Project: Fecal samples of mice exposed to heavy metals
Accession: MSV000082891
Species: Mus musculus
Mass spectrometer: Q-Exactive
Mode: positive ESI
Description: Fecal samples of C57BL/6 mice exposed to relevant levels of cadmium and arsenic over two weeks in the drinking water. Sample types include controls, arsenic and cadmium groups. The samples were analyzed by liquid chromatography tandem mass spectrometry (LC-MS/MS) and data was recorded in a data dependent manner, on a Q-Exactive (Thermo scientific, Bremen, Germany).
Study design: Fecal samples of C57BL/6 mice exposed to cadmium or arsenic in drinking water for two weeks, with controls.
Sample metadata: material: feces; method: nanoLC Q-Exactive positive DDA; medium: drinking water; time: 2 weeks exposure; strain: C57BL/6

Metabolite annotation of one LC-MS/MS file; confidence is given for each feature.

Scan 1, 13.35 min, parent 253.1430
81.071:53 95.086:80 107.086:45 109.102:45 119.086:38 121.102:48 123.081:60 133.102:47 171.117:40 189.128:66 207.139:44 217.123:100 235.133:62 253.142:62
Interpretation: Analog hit: Burrodin | C=C1C(=O)OC2CC(C)C3C(O)CC(=O)C3(C)CC12 | [M+H]+ | delta -12.0000 | -C. Likely C14H20O4, observed as [M+H]+. The formula is firmer than the structure.
Annotated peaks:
- 81.071: C6H9+
- 95.086: C7H11+
- 107.086: C8H11+
- 109.102: C8H13+
- 119.086: C9H11+
- 121.102: C9H13+
- 123.081: C8H11O+
- 133.102: C10H13+
- 171.117: C13H15+ (CH6O4 lost)
- 189.128: C13H17O+ (CH2O2 + H2O lost)
- 207.139: C13H19O2+ (CH2O2 lost)
- 217.123: C14H17O2+ (2 H2O lost)
- 235.133: C14H19O3+ (H2O lost)
- 253.142: C14H21O4+ (precursor)

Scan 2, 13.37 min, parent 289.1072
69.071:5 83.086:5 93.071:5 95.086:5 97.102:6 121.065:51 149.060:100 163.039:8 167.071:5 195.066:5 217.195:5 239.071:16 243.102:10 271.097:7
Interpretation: Ion C16H17O5+, likely [M+H]+ of C16H16O5; structure open.
Annotated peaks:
- 69.071: C5H9+
- 83.086: C6H11+
- 93.071: C7H9+
- 95.086: C7H11+
- 121.065: C8H9O+
- 149.060: C9H9O2+
- 163.039: C9H7O3+
- 167.071: C9H11O3+
- 195.066: C10H11O4+ (C6H6O lost)
- 239.071: C15H11O3+ (CH6O2 lost)
- 243.102: C15H15O3+ (CH2O2 lost)
- 271.097: C16H15O4+ (H2O lost)

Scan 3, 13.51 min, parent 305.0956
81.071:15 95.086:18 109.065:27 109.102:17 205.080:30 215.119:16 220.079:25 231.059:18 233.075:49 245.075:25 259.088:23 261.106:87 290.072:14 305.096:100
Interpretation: Ion C15H17N2O3S+, likely [M+H]+ of C15H16N2O3S; structure open.
Annotated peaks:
- 81.071: C6H9+
- 95.086: C7H11+
- 109.065: C7H9O+
- 109.102: C8H13+
- 205.080: C11H13N2S+
- 215.119: C13H15N2O+ (C2H2O2S lost)
- 220.079: C12H14NOS+ (C3H3NO2 lost)
- 231.059: C12H11N2OS+ (C3H6O2 lost)
- 233.075: C12H13N2OS+ (C3H4O2 lost)
- 245.075: C13H13N2OS+ (C2H4O2 lost)
- 261.106: C14H17N2OS+ (CO2 lost)
- 290.072: C14H14N2O3S+•
- 305.096: C15H17N2O3S+ (precursor)

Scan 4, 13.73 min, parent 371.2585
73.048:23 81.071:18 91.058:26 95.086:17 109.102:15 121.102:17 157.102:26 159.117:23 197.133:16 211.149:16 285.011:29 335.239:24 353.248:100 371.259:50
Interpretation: Level 3: related to the [M+H-2H2O]+ ion of Muricholic acid, CC(CCC(=O)O)C1CCC2C3C(O)C(O)C4CC(O)CCC4(C)C3CCC12C, with -H2 (-2.0157 Da). That gives C24H35O3+. The formula is firmer than the structure.
Annotated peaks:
- 81.071: C6H9+
- 95.086: C7H11+
- 109.102: C8H13+
- 121.102: C9H13+
- 157.102: C12H13+
- 159.117: C12H15+
- 197.133: C15H17+
- 211.149: C16H19+
- 335.239: C24H31O+ (2 H2O lost)
- 353.248: C24H33O2+ (H2O lost)
- 371.259: C24H35O3+ (precursor)

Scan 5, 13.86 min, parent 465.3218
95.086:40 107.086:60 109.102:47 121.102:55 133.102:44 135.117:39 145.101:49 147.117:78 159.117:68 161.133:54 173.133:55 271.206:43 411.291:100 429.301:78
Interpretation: Ion C27H45O6+, likely [M+H]+ of C27H44O6; structure open.
Annotated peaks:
- 95.086: C7H11+
- 107.086: C8H11+
- 109.102: C8H13+
- 121.102: C9H13+
- 133.102: C10H13+
- 135.117: C10H15+
- 145.101: C11H13+
- 147.117: C11H15+
- 159.117: C12H15+
- 161.133: C12H17+
- 173.133: C13H17+
- 271.206: C19H27O+
- 411.291: C27H39O3+ (3 H2O lost)
- 429.301: C27H41O4+ (2 H2O lost)

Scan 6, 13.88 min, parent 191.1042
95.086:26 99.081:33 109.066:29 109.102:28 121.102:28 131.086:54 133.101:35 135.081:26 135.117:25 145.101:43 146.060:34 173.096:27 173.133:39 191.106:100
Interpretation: Ion formula C10H16NaO2+; adduct and structure open. Another ion of the same compound would help confirm this.
Annotated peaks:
- 95.086: C7H11+ (C3H5NaO2 lost)
- 99.081: C6H11O+ (C4H5NaO lost)
- 109.066: C7H9O+ (C3H7NaO lost)
- 109.102: C8H13+ (C2H3NaO2 lost)
- 121.102: C9H13+ (CH3NaO2 lost)
- 131.086: C10H11+ (H5NaO2 lost)
- 133.101: C10H13+ (H3NaO2 lost)
- 135.081: C9H11O+ (CH5NaO lost)
- 191.106: C10H16NaO2+ (precursor)

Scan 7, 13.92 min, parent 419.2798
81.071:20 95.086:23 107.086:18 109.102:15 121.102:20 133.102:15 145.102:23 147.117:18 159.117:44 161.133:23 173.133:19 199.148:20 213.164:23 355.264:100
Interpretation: Ion formula C25H39O5+; adduct and structure open. Class: Steroids and steroid derivatives.
Annotated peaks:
- 81.071: C6H9+
- 95.086: C7H11+
- 107.086: C8H11+
- 109.102: C8H13+
- 121.102: C9H13+
- 133.102: C10H13+
- 145.102: C11H13+
- 147.117: C11H15+
- 159.117: C12H15+
- 161.133: C12H17+
- 173.133: C13H17+
- 199.148: C15H19+
- 213.164: C16H21+
- 355.264: C24H35O2+ (CH2O2 + H2O lost)

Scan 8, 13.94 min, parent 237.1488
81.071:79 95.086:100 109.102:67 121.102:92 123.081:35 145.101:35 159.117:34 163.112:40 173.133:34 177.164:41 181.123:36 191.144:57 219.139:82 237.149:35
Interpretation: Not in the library, but it fragments like Walleminone (C=C1CC(O)C(O)C(C)C(=O)CC2C1CC2(C)C) offset by -16.0313 = -CH4. So [M+H]+ of C14H20O3. The formula is firmer than the structure.
Annotated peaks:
- 81.071: C6H9+
- 95.086: C7H11+
- 109.102: C8H13+
- 121.102: C9H13+
- 123.081: C8H11O+
- 145.101: C11H13+ (C3H8O3 lost)
- 159.117: C12H15+ (C2H6O3 lost)
- 163.112: C11H15O+ (C3H6O2 lost)
- 173.133: C13H17+ (CH2O2 + H2O lost)
- 181.123: C11H17O2+ (C3H4O lost)
- 219.139: C14H19O2+ (H2O lost)
- 237.149: C14H21O3+ (precursor)

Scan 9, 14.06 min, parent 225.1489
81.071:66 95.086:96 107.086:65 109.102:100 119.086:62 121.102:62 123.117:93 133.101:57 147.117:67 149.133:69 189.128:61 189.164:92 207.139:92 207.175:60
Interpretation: No confident match or formula.

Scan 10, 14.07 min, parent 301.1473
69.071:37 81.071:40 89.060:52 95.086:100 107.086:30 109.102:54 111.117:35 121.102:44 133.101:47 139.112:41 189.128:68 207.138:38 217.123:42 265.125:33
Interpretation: Ion formula probably C15H25O4S+.
Annotated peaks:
- 69.071: C5H9+
- 81.071: C6H9+
- 95.086: C7H11+
- 107.086: C8H11+
- 109.102: C8H13+
- 111.117: C8H15+
- 121.102: C9H13+
- 133.101: C10H13+
- 139.112: C9H15O+
- 189.128: C13H17O+
- 207.138: C13H19O2+ (C2H6O2S lost)
- 217.123: C14H17O2+ (CH8O2S lost)

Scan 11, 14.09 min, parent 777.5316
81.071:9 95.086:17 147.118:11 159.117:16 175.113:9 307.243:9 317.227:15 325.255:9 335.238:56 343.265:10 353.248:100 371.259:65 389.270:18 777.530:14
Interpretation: Ion formula C48H73O8+; adduct and structure open.
Annotated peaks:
- 81.071: C6H9+
- 95.086: C7H11+
- 147.118: C11H15+
- 159.117: C12H15+
- 175.113: C12H15O+
- 307.243: C23H31+
- 317.227: C24H29+
- 325.255: C23H33O+
- 335.238: C24H31O+
- 343.265: C23H35O2+
- 353.248: C24H33O2+
- 371.259: C24H35O3+
- 389.270: C24H37O4+
- 777.530: C48H73O8+ (precursor)

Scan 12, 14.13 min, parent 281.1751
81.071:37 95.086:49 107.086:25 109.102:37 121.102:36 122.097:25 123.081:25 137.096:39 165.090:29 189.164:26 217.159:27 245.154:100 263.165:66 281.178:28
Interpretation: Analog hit: FA 18:2;O3 | [M+H-H2O]+ | delta -30.0470 | -C2H6. That gives C16H25O4+. The scaffold is a hypothesis.
Annotated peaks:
- 81.071: C6H9+
- 95.086: C7H11+
- 107.086: C8H11+
- 109.102: C8H13+
- 121.102: C9H13+
- 123.081: C8H11O+
- 137.096: C9H13O+
- 245.154: C16H21O2+ (2 H2O lost)
- 263.165: C16H23O3+ (H2O lost)
- 281.178: C16H25O4+ (precursor)

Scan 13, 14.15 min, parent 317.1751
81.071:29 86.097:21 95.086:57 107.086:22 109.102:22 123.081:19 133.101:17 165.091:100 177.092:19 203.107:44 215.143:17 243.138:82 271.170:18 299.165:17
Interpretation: Best formula C19H24O4 as [M+H]+; not identified further.
Annotated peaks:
- 81.071: C6H9+
- 95.086: C7H11+
- 107.086: C8H11+
- 109.102: C8H13+
- 123.081: C8H11O+
- 133.101: C10H13+
- 165.091: C10H13O2+
- 177.092: C11H13O2+
- 203.107: C13H15O2+
- 215.143: C15H19O+
- 243.138: C16H19O2+ (C3H6O2 lost)
- 271.170: C18H23O2+ (CH2O2 lost)
- 299.165: C19H23O3+ (H2O lost)

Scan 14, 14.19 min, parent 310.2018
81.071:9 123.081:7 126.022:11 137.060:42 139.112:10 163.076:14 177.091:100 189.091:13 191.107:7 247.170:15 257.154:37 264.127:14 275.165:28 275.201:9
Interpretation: Ion C17H28NO4+, likely [M+NH4]+ of C17H24O4; structure open.
Candidates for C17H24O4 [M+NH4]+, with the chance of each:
- 28% Cc1cc(O)cc2c1OC(C)(CCCC(C)C(=O)O)CC2
- 6% Cc1cc(O)cc2c1OC(C)(CCC=C(CO)CO)CC2
- 5% CCC(CC1(C)CCc2cc(O)c(C)c(C)c2O1)C(=O)O
- 3% Cc1c(O)cc2c(c1C)OC(C)(CCCCC(=O)O)CC2
- 58% something else
Annotated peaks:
- 81.071: C6H9+
- 123.081: C8H11O+
- 137.060: C8H9O2+
- 139.112: C9H15O+
- 163.076: C10H11O2+
- 177.091: C11H13O2+
- 191.107: C12H15O2+
- 247.170: C16H23O2+ (CH5NO2 lost)
- 257.154: C17H21O2+ (2 H2O + NH3 lost)
- 275.165: C17H23O3+ (H2O + NH3 lost)

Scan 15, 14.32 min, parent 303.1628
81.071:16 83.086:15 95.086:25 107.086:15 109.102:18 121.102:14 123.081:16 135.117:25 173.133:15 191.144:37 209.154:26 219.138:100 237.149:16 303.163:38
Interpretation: Ion formula probably C15H27O4S+.
Annotated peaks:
- 81.071: C6H9+
- 83.086: C6H11+
- 95.086: C7H11+
- 107.086: C8H11+
- 109.102: C8H13+
- 121.102: C9H13+
- 123.081: C8H11O+
- 135.117: C10H15+
- 173.133: C13H17+
- 191.144: C13H19O+
- 209.154: C13H21O2+ (C2H6O2S lost)
- 219.138: C14H19O2+ (CH8O2S lost)
- 237.149: C14H21O3+ (CH6OS lost)
- 303.163: C15H27O4S+ (precursor)

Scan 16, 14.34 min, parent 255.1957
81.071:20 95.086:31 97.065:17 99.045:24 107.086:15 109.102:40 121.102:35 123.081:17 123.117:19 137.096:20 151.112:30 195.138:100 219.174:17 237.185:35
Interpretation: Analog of b-Caryophyllene oxide (C=C1CCC2OC2(C)CCC2C1CC2(C)C); mass difference +34.0055, +H2O2. That gives C15H26O3 ([M+H]+). Treat the relationship as a lead only.
Annotated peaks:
- 81.071: C6H9+
- 95.086: C7H11+
- 97.065: C6H9O+
- 107.086: C8H11+
- 109.102: C8H13+
- 121.102: C9H13+
- 123.081: C8H11O+
- 123.117: C9H15+
- 137.096: C9H13O+
- 151.112: C10H15O+
- 195.138: C12H19O2+ (C3H8O lost)
- 237.185: C15H25O2+ (H2O lost)

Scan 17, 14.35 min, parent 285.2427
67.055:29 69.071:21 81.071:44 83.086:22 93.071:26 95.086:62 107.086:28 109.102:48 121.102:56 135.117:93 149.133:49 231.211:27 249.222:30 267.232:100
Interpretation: Ion C17H33O3+, likely [M+H]+ of C17H32O3; structure open.
Annotated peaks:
- 67.055: C5H7+
- 69.071: C5H9+
- 81.071: C6H9+
- 83.086: C6H11+
- 93.071: C7H9+
- 95.086: C7H11+
- 107.086: C8H11+
- 109.102: C8H13+
- 121.102: C9H13+
- 135.117: C10H15+
- 149.133: C11H17+
- 231.211: C17H27+ (3 H2O lost)
- 249.222: C17H29O+ (2 H2O lost)
- 267.232: C17H31O2+ (H2O lost)

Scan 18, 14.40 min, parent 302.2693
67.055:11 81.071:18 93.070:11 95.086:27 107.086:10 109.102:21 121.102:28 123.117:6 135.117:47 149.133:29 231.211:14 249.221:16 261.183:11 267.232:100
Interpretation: Ion C17H36NO3+, likely [M+NH4]+ of C17H32O3; structure open.
Annotated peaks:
- 67.055: C5H7+
- 81.071: C6H9+
- 93.070: C7H9+
- 95.086: C7H11+
- 107.086: C8H11+
- 109.102: C8H13+
- 121.102: C9H13+
- 123.117: C9H15+
- 135.117: C10H15+
- 149.133: C11H17+
- 231.211: C17H27+ (H9NO3 lost)
- 249.221: C17H29O+ (2 H2O + NH3 lost)
- 267.232: C17H31O2+ (H2O + NH3 lost)

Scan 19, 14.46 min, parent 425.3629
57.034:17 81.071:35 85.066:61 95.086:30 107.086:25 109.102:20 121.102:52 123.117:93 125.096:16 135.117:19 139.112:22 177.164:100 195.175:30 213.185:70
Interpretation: Ion formula C26H49O4+; adduct and structure open.
Annotated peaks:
- 57.034: C3H5O+
- 81.071: C6H9+
- 85.066: C5H9O+
- 95.086: C7H11+
- 107.086: C8H11+
- 109.102: C8H13+
- 121.102: C9H13+
- 123.117: C9H15+
- 125.096: C8H13O+
- 135.117: C10H15+
- 139.112: C9H15O+
- 177.164: C13H21+
- 195.175: C13H23O+
- 213.185: C13H25O2+

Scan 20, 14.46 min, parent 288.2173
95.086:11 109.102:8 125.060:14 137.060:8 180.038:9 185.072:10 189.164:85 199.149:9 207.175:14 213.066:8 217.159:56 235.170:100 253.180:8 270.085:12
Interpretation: Ion formula C15H30NO4+; adduct and structure open.
Annotated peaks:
- 95.086: C7H11+
- 109.102: C8H13+
- 125.060: C7H9O2+
- 137.060: C8H9O2+
- 189.164: C14H21+ (CH9NO4 lost)
- 199.149: C15H19+ (H11NO4 lost)
- 207.175: C14H23O+ (CH7NO3 lost)
- 217.159: C15H21O+ (H9NO3 lost)
- 235.170: C15H23O2+ (2 H2O + NH3 lost)
- 253.180: C15H25O3+ (H2O + NH3 lost)

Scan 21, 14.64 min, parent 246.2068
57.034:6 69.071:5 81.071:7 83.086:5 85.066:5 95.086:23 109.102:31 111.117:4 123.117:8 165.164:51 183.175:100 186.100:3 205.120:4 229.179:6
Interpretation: Ion formula C13H28NO3+; adduct and structure open.
Annotated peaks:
- 57.034: C3H5O+
- 69.071: C5H9+
- 81.071: C6H9+
- 83.086: C6H11+
- 85.066: C5H9O+
- 95.086: C7H11+
- 109.102: C8H13+
- 111.117: C8H15+
- 123.117: C9H15+
- 165.164: C12H21+ (CH7NO3 lost)
- 183.175: C12H23O+ (CH5NO2 lost)

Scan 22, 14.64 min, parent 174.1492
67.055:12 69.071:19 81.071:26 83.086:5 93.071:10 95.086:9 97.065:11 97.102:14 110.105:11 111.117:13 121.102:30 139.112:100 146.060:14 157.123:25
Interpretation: Ion C9H20NO2+, likely [M+NH4]+ of C9H16O2; structure open.
Candidates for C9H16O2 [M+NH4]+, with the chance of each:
- 20% -Nonanolactone, CCCCCC1CCC(=O)O1
- 11% 3-Methyl-4-octanolide, CCCCC1OC(=O)CC1C
- 7% 6-methyl-6-propyloxan-2-one, CCCC1(C)CCCC(=O)O1
- 6% 6,6-diethyloxan-2-one, CCC1(CC)CCCC(=O)O1
- 4% 4-methyl-4-pentyloxetan-2-one, CCCCCC1(C)CC(=O)O1
- 52% something else
Annotated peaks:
- 67.055: C5H7+
- 69.071: C5H9+
- 81.071: C6H9+ (C3H11NO2 lost)
- 83.086: C6H11+ (C3H9NO2 lost)
- 93.071: C7H9+ (C2H11NO2 lost)
- 95.086: C7H11+ (C2H9NO2 lost)
- 97.065: C6H9O+ (C3H11NO lost)
- 97.102: C7H13+ (C2H7NO2 lost)
- 111.117: C8H15+ (CH5NO2 lost)
- 121.102: C9H13+ (2 H2O + NH3 lost)
- 139.112: C9H15O+ (H2O + NH3 lost)
- 157.123: C9H17O2+ (NH3 lost)

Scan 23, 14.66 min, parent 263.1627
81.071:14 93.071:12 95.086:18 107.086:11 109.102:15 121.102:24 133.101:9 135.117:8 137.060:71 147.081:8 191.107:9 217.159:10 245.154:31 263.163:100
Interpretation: Ion C14H24NaO3+, likely [M+Na]+ of C14H24O3; structure open. Another ion of the same compound would help confirm this.
Annotated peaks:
- 81.071: C6H9+
- 93.071: C7H9+
- 95.086: C7H11+
- 107.086: C8H11+
- 109.102: C8H13+
- 121.102: C9H13+
- 133.101: C10H13+
- 135.117: C10H15+
- 137.060: C8H9O2+
- 263.163: C14H24NaO3+ (precursor)

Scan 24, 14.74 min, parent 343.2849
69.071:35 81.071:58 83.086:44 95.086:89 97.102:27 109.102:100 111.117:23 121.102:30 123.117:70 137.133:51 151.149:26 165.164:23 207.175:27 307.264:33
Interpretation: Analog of 11-deoxy Prostaglandin F1-beta (CCCCCC(O)C=CC1CCC(O)C1CCCCCCC(=O)O); mass difference +2.0157, +H2. So [M+H]+ of C20H38O4. The formula is firmer than the structure.
Annotated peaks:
- 69.071: C5H9+
- 81.071: C6H9+
- 83.086: C6H11+
- 95.086: C7H11+
- 97.102: C7H13+
- 109.102: C8H13+
- 111.117: C8H15+
- 121.102: C9H13+
- 123.117: C9H15+
- 137.133: C10H17+
- 151.149: C11H19+
- 165.164: C12H21+
- 307.264: C20H35O2+ (2 H2O lost)

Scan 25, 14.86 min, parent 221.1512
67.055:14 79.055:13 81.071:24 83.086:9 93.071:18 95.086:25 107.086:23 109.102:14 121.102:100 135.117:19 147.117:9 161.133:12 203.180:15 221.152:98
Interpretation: Ion formula C12H22NaO2+; adduct and structure open.
Annotated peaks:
- 67.055: C5H7+
- 79.055: C6H7+
- 81.071: C6H9+
- 83.086: C6H11+
- 93.071: C7H9+
- 95.086: C7H11+
- 107.086: C8H11+
- 109.102: C8H13+
- 121.102: C9H13+
- 135.117: C10H15+ (C2H7NaO2 lost)
- 147.117: C11H15+ (CH7NaO2 lost)
- 161.133: C12H17+ (H5NaO2 lost)
- 221.152: C12H22NaO2+ (precursor)

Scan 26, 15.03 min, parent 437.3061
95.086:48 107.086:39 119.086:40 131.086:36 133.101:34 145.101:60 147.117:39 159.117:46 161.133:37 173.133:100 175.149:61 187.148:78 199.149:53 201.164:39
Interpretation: Ion formula C29H41O3+; adduct and structure open.
Annotated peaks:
- 95.086: C7H11+
- 107.086: C8H11+
- 119.086: C9H11+
- 131.086: C10H11+
- 133.101: C10H13+
- 145.101: C11H13+
- 147.117: C11H15+
- 159.117: C12H15+
- 161.133: C12H17+
- 173.133: C13H17+
- 175.149: C13H19+
- 187.148: C14H19+
- 199.149: C15H19+
- 201.164: C15H21+

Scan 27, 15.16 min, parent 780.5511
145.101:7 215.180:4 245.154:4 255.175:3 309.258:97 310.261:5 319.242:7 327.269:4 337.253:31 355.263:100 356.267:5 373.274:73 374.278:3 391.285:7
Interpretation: No confident match or formula.

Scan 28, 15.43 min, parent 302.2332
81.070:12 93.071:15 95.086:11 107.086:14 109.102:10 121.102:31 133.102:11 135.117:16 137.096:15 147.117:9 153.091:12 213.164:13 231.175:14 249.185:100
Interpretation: Ion formula C16H32NO4+; adduct and structure open.
Annotated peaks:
- 81.070: C6H9+
- 93.071: C7H9+
- 95.086: C7H11+
- 107.086: C8H11+
- 109.102: C8H13+
- 121.102: C9H13+
- 133.102: C10H13+
- 135.117: C10H15+
- 137.096: C9H13O+
- 147.117: C11H15+
- 153.091: C9H13O2+
- 231.175: C16H23O+ (H9NO3 lost)
- 249.185: C16H25O2+ (2 H2O + NH3 lost)

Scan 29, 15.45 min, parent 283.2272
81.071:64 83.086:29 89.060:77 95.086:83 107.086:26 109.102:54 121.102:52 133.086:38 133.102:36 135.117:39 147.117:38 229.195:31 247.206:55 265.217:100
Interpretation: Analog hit: FA 18:1;O2 | [M+H-H2O]+ | delta -14.0157 | -CH2. That gives C17H31O3+. Treat the relationship as a lead only.
Annotated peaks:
- 81.071: C6H9+
- 83.086: C6H11+
- 95.086: C7H11+
- 107.086: C8H11+
- 109.102: C8H13+
- 121.102: C9H13+
- 133.102: C10H13+
- 135.117: C10H15+
- 147.117: C11H15+
- 229.195: C17H25+ (3 H2O lost)
- 247.206: C17H27O+ (2 H2O lost)
- 265.217: C17H29O2+ (H2O lost)

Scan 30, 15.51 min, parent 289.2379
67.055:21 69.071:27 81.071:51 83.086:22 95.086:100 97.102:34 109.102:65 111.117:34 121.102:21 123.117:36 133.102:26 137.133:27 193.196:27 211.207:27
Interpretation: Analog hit: FA 18:1;O2 | [M+H]+ | delta -26.0157 | -C2H2. Formula C16H32O4, [M+H]+. The scaffold is a hypothesis.
Annotated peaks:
- 67.055: C5H7+
- 69.071: C5H9+
- 81.071: C6H9+
- 83.086: C6H11+
- 95.086: C7H11+
- 97.102: C7H13+
- 109.102: C8H13+
- 111.117: C8H15+
- 121.102: C9H13+
- 123.117: C9H15+
- 133.102: C10H13+
- 137.133: C10H17+

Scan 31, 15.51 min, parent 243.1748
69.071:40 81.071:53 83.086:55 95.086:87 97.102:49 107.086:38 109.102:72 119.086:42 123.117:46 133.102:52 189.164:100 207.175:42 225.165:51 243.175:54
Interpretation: Ion formula C17H23O+; adduct and structure open.
Annotated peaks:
- 69.071: C5H9+
- 81.071: C6H9+
- 83.086: C6H11+
- 95.086: C7H11+
- 97.102: C7H13+
- 107.086: C8H11+
- 109.102: C8H13+
- 119.086: C9H11+
- 123.117: C9H15+
- 133.102: C10H13+
- 189.164: C14H21+ (C3H2O lost)
- 225.165: C17H21+ (H2O lost)
- 243.175: C17H23O+ (precursor)

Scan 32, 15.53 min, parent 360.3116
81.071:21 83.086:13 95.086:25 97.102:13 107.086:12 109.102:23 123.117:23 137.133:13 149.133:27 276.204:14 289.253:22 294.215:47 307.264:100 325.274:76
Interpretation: Ion C20H42NO4+, likely [M+NH4]+ of C20H38O4; structure open.
Candidates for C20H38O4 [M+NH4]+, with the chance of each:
- 7% Eicosanedioic acid, O=C(O)CCCCCCCCCCCCCCCCCCC(=O)O
- 93% something else
Annotated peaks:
- 81.071: C6H9+
- 83.086: C6H11+
- 95.086: C7H11+
- 97.102: C7H13+
- 107.086: C8H11+
- 109.102: C8H13+
- 123.117: C9H15+
- 137.133: C10H17+
- 149.133: C11H17+
- 289.253: C20H33O+ (H9NO3 lost)
- 307.264: C20H35O2+ (2 H2O + NH3 lost)
- 325.274: C20H37O3+ (H2O + NH3 lost)

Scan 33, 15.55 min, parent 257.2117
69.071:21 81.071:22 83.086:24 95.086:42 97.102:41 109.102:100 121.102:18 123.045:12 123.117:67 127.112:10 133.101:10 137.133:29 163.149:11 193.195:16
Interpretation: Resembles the [M+H]+ spectrum of FA 16:1 (m/z 255.2319); the precursor differs by +O -CH2. So [M+H]+ of C15H28O3. The formula is firmer than the structure.
Annotated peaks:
- 69.071: C5H9+
- 81.071: C6H9+
- 83.086: C6H11+
- 95.086: C7H11+
- 97.102: C7H13+
- 109.102: C8H13+
- 121.102: C9H13+
- 123.117: C9H15+
- 127.112: C8H15O+
- 137.133: C10H17+
- 163.149: C12H19+ (C3H10O3 lost)
